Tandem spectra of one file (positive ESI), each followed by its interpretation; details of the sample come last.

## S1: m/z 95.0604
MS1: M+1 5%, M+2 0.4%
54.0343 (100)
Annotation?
The ion is C5H7N2+. tR 822 s. Energy setting: 53.

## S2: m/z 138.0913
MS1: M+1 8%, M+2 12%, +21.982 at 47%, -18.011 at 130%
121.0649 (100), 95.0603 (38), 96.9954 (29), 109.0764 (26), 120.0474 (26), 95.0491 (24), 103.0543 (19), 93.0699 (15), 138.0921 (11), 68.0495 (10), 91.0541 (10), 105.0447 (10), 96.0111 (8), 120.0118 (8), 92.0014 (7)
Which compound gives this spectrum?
Likely formula C8H11NO ([M+H]+, ion C8H12NO+). tR 822 s. Energy setting: 53.
Candidates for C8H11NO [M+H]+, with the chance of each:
- Tyramine, NCCc1ccc(O)cc1 0.39
- m-Tyramine, NCCc1cccc(O)c1 0.05
- 2-(2-aminoethyl)phenol, NCCc1ccccc1O 0.03
- other 0.53

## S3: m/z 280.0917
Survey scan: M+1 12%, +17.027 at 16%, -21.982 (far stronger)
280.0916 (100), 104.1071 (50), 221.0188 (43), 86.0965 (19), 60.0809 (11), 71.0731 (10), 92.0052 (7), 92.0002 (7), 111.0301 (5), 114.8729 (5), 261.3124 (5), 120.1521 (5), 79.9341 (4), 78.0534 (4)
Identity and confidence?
Tentative: Glycero-3-phosphocholine (C8H20NO6P, [M+Na]+), C[N+](C)(C)CCOP(=O)([O-])OCC(O)CO, or a close isomer. (Lipids and lipid-like molecules / Glycerophospholipids). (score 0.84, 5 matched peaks). tR 822 s. Energy setting: 53.

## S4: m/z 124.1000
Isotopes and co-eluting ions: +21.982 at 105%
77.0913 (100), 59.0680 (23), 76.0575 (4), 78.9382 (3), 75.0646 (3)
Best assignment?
Not annotated. tR 825 s. Energy setting: 53.

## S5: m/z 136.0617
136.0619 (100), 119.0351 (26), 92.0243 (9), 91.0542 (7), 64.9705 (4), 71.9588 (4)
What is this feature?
The ion is C5H6N5+. Likely class: Imidazopyrimidines. tR 829 s. Energy setting: 53.

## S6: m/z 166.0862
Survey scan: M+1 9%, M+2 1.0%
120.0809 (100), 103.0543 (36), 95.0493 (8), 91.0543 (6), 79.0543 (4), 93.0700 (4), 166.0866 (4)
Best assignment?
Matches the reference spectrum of Phenylalanine. Formula C9H11NO2, ion [M+H]+, structure NC(Cc1ccccc1)C(=O)O. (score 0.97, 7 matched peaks). tR 831 s. Energy setting: 53.

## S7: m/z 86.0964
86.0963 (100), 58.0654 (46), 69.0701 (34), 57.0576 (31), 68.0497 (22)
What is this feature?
The ion is C5H12N+. tR 832 s. Energy setting: 53.

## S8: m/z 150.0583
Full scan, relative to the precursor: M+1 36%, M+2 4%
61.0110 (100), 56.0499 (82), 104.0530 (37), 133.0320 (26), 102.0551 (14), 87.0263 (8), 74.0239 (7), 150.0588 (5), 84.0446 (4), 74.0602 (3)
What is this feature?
Losses: CH2O2 (formic acid (or H2O + CO)) to 104.0530. Putatively Methionine (C5H11NO2S, [M+H]+): CSCCC(N)C(=O)O. Compound class: Organic acids and derivatives / Carboxylic acids and derivatives. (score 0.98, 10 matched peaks). tR 834 s. Energy setting: 53.

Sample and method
MS platform: Thermo Q Exactive Orbitrap
Run type: pooled QC
Sample: sample source: Quality Control; chromatography: HILIC; Merck SeQuant ZIC-HILIC (150 x 2.1 mm, 5 µm); material: Duodenum
Data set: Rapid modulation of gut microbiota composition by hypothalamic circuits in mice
